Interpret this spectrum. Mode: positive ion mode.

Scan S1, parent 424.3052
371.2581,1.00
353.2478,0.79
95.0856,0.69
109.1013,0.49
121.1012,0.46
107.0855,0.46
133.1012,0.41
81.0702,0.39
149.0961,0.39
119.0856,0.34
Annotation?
Ion formula C24H42NO5+; adduct and structure open. Confidence 0.98. Eluted at 4.5 min.
Peak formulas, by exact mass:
  81.0702 C6H9+
  95.0856 C7H11+
  107.0855 C8H11+
  109.1013 C8H13+
  119.0856 C9H11+
  121.1012 C9H13+
  133.1012 C10H13+
  149.0961 C10H13O+
  353.2478 C24H33O2+
  371.2581 C24H35O3+

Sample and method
Source: Mus musculus
Acquired on: Q Exactive
Study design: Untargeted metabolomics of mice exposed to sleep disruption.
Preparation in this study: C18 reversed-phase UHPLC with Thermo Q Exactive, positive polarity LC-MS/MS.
Treatment: sleep disruption (group not specified)
Strain: C57BL/6N
Method: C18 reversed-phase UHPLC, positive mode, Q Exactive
Dataset: ONR MouseStudy
Keywords: Sleep disruption
